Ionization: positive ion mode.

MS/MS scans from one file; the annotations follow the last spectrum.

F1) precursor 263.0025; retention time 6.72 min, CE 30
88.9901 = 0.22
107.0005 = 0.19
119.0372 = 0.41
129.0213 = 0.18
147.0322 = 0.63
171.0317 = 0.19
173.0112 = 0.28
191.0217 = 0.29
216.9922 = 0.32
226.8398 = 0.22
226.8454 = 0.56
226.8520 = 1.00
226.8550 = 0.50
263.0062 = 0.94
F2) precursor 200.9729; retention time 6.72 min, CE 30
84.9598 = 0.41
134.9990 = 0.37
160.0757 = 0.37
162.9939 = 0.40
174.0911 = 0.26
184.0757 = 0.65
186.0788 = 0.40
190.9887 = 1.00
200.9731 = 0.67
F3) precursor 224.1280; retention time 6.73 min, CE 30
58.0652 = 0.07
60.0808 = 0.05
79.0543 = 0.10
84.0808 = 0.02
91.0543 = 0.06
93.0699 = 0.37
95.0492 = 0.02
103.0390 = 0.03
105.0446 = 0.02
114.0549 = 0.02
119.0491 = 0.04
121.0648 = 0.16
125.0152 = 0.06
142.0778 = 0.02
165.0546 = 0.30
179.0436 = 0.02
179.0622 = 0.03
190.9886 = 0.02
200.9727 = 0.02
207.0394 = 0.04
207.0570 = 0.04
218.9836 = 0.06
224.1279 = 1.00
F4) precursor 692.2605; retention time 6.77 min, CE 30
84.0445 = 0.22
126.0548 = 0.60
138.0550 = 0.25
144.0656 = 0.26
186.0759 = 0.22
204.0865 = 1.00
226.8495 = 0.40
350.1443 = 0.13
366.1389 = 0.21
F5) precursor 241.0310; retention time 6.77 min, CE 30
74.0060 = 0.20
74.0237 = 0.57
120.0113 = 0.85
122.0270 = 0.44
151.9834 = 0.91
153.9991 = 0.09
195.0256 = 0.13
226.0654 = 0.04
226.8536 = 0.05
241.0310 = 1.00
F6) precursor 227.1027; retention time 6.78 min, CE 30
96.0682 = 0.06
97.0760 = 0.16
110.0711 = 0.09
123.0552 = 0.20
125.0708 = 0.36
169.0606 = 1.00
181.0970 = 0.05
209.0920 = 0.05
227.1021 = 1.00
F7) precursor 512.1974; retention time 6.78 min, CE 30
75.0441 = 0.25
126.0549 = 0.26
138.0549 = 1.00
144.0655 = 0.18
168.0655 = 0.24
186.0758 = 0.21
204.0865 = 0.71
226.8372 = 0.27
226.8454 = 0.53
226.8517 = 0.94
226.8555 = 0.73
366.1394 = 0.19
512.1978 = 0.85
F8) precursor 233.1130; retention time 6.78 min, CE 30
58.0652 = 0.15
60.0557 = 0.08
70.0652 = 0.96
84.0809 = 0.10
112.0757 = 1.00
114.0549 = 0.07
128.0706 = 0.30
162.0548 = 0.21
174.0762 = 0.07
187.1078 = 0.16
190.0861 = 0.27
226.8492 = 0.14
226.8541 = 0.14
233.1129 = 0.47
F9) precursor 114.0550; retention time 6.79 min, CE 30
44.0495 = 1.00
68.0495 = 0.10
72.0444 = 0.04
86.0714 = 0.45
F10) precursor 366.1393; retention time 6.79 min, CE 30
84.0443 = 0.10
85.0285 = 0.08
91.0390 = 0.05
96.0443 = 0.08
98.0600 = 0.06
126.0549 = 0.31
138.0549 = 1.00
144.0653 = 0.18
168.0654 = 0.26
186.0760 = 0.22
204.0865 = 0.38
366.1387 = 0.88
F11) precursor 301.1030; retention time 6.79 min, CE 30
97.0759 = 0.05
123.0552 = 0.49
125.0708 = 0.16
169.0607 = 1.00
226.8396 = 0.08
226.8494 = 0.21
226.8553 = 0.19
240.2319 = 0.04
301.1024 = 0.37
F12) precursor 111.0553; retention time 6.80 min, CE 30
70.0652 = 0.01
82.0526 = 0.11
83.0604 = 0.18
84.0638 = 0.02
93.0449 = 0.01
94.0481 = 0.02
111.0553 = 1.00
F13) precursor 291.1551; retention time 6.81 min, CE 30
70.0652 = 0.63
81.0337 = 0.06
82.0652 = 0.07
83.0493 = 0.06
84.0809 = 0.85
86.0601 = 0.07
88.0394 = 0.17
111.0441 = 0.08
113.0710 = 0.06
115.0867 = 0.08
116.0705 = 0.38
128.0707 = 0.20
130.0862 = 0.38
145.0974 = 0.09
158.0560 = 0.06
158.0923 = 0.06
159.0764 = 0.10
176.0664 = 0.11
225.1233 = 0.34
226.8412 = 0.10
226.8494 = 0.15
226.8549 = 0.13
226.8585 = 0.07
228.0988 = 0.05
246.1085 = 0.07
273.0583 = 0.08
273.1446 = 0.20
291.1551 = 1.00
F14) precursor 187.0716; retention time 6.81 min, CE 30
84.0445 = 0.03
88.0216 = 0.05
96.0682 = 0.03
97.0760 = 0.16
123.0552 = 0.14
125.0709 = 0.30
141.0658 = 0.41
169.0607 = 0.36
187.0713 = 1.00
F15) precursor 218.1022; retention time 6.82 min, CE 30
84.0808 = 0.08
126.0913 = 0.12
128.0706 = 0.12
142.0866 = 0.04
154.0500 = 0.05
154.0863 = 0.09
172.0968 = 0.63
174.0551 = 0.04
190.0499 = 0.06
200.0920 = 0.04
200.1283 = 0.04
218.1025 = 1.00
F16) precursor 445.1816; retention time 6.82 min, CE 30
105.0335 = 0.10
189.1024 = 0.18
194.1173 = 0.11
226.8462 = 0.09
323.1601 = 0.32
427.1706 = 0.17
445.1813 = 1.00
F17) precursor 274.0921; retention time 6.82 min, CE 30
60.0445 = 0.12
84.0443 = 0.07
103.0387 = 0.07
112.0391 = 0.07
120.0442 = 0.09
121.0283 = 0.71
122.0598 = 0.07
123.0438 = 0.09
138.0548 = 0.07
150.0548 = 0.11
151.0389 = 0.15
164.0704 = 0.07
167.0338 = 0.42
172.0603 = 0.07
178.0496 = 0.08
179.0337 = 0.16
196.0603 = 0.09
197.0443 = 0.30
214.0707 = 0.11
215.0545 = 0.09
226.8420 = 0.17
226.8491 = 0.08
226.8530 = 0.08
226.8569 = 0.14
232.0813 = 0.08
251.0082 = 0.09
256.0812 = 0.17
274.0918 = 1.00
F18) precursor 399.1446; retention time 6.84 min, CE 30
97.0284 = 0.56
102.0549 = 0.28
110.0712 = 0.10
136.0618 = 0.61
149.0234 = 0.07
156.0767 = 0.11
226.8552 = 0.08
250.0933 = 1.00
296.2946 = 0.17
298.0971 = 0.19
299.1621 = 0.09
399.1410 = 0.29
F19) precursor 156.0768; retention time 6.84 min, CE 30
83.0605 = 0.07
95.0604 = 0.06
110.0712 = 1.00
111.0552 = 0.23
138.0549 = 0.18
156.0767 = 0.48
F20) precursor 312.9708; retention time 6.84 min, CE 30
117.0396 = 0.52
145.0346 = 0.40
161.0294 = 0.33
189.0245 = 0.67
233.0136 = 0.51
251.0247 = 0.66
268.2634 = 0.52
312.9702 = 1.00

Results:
F1 (263.0025): Unknown.
F2 (200.9729): No confident match or formula.
F3 (224.1280): Composition C12H18NO3+; not identified further.
Ranked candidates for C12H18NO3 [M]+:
  tyrosine betaine, C[N+](C)(C)C(Cc1ccc(O)cc1)C(=O)O 0.10
  C[N+](C)(C)CC(OC(=O)O)c1ccccc1 (in silico) 0.05
  not listed 0.85
Peak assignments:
  224.1279 C12H18NO3+ (precursor)
  165.0546 C9H9O3+
  121.0648 C8H9O+
  119.0491 C8H7O+
  114.0549 C5H8NO2+
  103.0390 C4H7O3+
  95.0492 C6H7O+
  93.0699 C7H9+
  91.0543 C7H7+
  84.0808 C5H10N+
  79.0543 C6H7+
  60.0808 C3H10N+
  58.0652 C3H8N+
F4 (692.2605): Composition C26H46NO20+; not identified further. Likely class: Organooxygen compounds.
Peak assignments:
  366.1389 C14H24NO10+
  350.1443 C14H24NO9+
  204.0865 C8H14NO5+
  186.0759 C8H12NO4+
  144.0656 C6H10NO3+
  138.0550 C7H8NO2+
  126.0548 C6H8NO2+
  84.0445 C4H6NO+
F5 (241.0310): Cystine, C6H12N2O4S2, [M+H]+, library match (level 2). SMILES NC(CSSCC(N)C(=O)O)C(=O)O. (Organic acids and derivatives / Carboxylic acids and derivatives).
Peak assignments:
  241.0310 C6H13N2O4S2+ (precursor)
  195.0256 C5H11N2O2S2+
  153.9991 C3H8NO2S2+
  151.9834 C3H6NO2S2+
  122.0270 C3H8NO2S+
  120.0113 C3H6NO2S+
  74.0237 C2H4NO2+
  74.0060 C2H4NS+
F6 (227.1027): Likely formula C10H14N2O4 ([M+H]+, ion C10H15N2O4+).
Peak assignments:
  227.1021 C10H15N2O4+ (precursor)
  209.0920 C10H13N2O3+
  181.0970 C9H13N2O2+
  169.0606 C7H9N2O3+
  125.0708 C6H9N2O+
  123.0552 C6H7N2O+
  97.0760 C5H9N2+
F7 (512.1974): Composition C20H34NO14+; not identified further. Likely class: Organooxygen compounds.
Peak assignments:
  512.1978 C20H34NO14+ (precursor)
  366.1394 C14H24NO10+
  204.0865 C8H14NO5+
  186.0758 C8H12NO4+
  168.0655 C8H10NO3+
  144.0655 C6H10NO3+
  138.0549 C7H8NO2+
  126.0549 C6H8NO2+
  75.0441 C3H7O2+
F8 (233.1130): Likely formula C9H16N2O5 ([M+H]+, ion C9H17N2O5+). Likely class: Carboxylic acids and derivatives. Estimated probability 0.87.
Peak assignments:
  233.1129 C9H17N2O5+ (precursor)
  187.1078 C8H15N2O3+
  174.0762 C7H12NO4+
  162.0548 C9H8NO2+
  128.0706 C6H10NO2+
  114.0549 C5H8NO2+
  112.0757 C6H10NO+
  84.0809 C5H10N+
  70.0652 C4H8N+
  58.0652 C3H8N+
F9 (114.0550): Composition C5H8NO2+; not identified further. Likely class: Carboxylic acids and derivatives. May be an in-source fragment. Estimated probability 1.00.
Peak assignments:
  72.0444 C3H6NO+
  68.0495 C4H6N+
  44.0495 C2H6N+
F10 (366.1393): Composition C14H24NO10+; not identified further. Likely class: Organooxygen compounds. Co-elutes with F4, which gives this ion as a fragment: possibly formed in the source.
Peak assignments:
  366.1387 C14H24NO10+ (precursor)
  204.0865 C8H14NO5+
  186.0760 C8H12NO4+
  168.0654 C8H10NO3+
  144.0653 C6H10NO3+
  138.0549 C7H8NO2+
  126.0549 C6H8NO2+
  98.0600 C5H8NO+
  96.0443 C5H6NO+
  91.0390 C3H7O3+
  85.0285 C4H5O2+
  84.0443 C4H6NO+
F11 (301.1030): Composition C12H17N2O7+; not identified further. Estimated probability 0.99.
Peak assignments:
  301.1024 C12H17N2O7+ (precursor)
  169.0607 C7H9N2O3+
  125.0708 C6H9N2O+
  123.0552 C6H7N2O+
  97.0759 C5H9N2+
F12 (111.0553): Composition C5H7N2O+; not identified further. Likely class: Azoles. May be an in-source fragment. Estimated probability 1.00.
Peak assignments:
  111.0553 C5H7N2O+ (precursor)
  93.0449 C5H5N2+
  83.0604 C4H7N2+
F13 (291.1551): Tentative composition C12H23N2O6+.
Ranked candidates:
  fructosyl-lysine, NC(CCCCNCC(=O)C(O)C(O)C(O)CO)C(=O)O as [M+H-H2O]+ 0.28
  NCCCCC(NC(CCCC(=O)O)C(=O)O)C(=O)O as [M+H]+ 0.06
  not listed 0.66
Peak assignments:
  291.1551 C12H23N2O6+ (precursor)
  273.1446 C12H21N2O5+
  225.1233 C11H17N2O3+
  159.0764 C6H11N2O3+
  145.0974 C6H13N2O2+
  130.0862 C6H12NO2+
  128.0707 C6H10NO2+
  116.0705 C5H10NO2+
  115.0867 C5H11N2O+
  113.0710 C5H9N2O+
  111.0441 C6H7O2+
  88.0394 C3H6NO2+
  86.0601 C4H8NO+
  84.0809 C5H10N+
  83.0493 C5H7O+
  82.0652 C5H8N+
  81.0337 C5H5O+
  70.0652 C4H8N+
F14 (187.0716): Likely formula C7H10N2O4 ([M+H]+, ion C7H11N2O4+). Estimated probability 0.95.
Ranked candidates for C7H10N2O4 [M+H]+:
  2,3-dihydroxy-3-(1-methylimidazol-4-yl)propanoic acid, Cn1cnc(C(O)C(O)C(=O)O)c1 0.45
  2,3-dihydroxy-3-(3-methylimidazol-4-yl)propanoic acid, Cn1cncc1C(O)C(O)C(=O)O (in silico) 0.06
  not listed 0.49
Peak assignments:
  187.0713 C7H11N2O4+ (precursor)
  169.0607 C7H9N2O3+
  141.0658 C6H9N2O2+
  125.0709 C6H9N2O+
  123.0552 C6H7N2O+
  97.0760 C5H9N2+
  84.0445 C4H6NO+
F15 (218.1022): Likely formula C9H15NO5 ([M+H]+, ion C9H16NO5+). Likely class: Carboxylic acids and derivatives.
Ranked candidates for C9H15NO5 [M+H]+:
  O=C(O)C(O)CCN1CCCC1C(=O)O (in silico) 0.09
  CC(O)(CN1CCCC1C(=O)O)C(=O)O (in silico) 0.08
  not listed 0.83
Peak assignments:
  218.1025 C9H16NO5+ (precursor)
  200.0920 C9H14NO4+
  172.0968 C8H14NO3+
  154.0863 C8H12NO2+
  154.0500 C7H8NO3+
  142.0866 C7H12NO2+
  128.0706 C6H10NO2+
  126.0913 C7H12NO+
  84.0808 C5H10N+
F16 (445.1816): Ion C19H29N2O10+; neutral C19H28N2O10, RDBE 7; structure open.
Peak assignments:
  445.1813 C19H29N2O10+ (precursor)
  427.1706 C19H27N2O9+
  323.1601 C16H23N2O5+
  194.1173 C11H16NO2+
  189.1024 C11H13N2O+
  105.0335 C7H5O+
F17 (274.0921): Composition C11H16NO7+; not identified further. Likely class: Organooxygen compounds. Estimated probability 1.00.
Peak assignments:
  274.0918 C11H16NO7+ (precursor)
  256.0812 C11H14NO6+
  232.0813 C9H14NO6+
  215.0545 C9H11O6+
  214.0707 C9H12NO5+
  197.0443 C9H9O5+
  196.0603 C9H10NO4+
  179.0337 C9H7O4+
  178.0496 C9H8NO3+
  172.0603 C7H10NO4+
  167.0338 C8H7O4+
  164.0704 C9H10NO2+
  151.0389 C8H7O3+
  150.0548 C8H8NO2+
  138.0548 C7H8NO2+
  123.0438 C7H7O2+
  122.0598 C7H8NO+
  121.0283 C7H5O2+
  120.0442 C7H6NO+
  112.0391 C5H6NO2+
  103.0387 C4H7O3+
  84.0443 C4H6NO+
  60.0445 C2H6NO+
F18 (399.1446): Neutral formula C15H22N6O5S ([M+H]+); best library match S-adenosyl-L-methionine, SMILES C[S+](CCC(N)C(=O)[O-])CC1OC(n2cnc3c(N)ncnc32)C(O)C1O. Belongs to Nucleosides, nucleotides, and analogues > 5-deoxyribonucleosides.
Peak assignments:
  399.1410 C15H23N6O5S+ (precursor)
  298.0971 C11H16N5O3S+
  250.0933 C10H12N5O3+
  136.0618 C5H6N5+ protonated adenine
  102.0549 C4H8NO2+
  97.0284 C5H5O2+
F19 (156.0768): [M+H]+ of C6H9N3O2. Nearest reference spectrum histidine, c1nc[nH]c1CC(N)C(=O)O; the fit is partial, so an isomer is as likely. Compound class: Carboxylic acids and derivatives.
Peak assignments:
  156.0767 C6H10N3O2+ (precursor)
  110.0712 C5H8N3+
  95.0604 C5H7N2+
  83.0605 C4H7N2+
F20 (312.9708): No annotation.
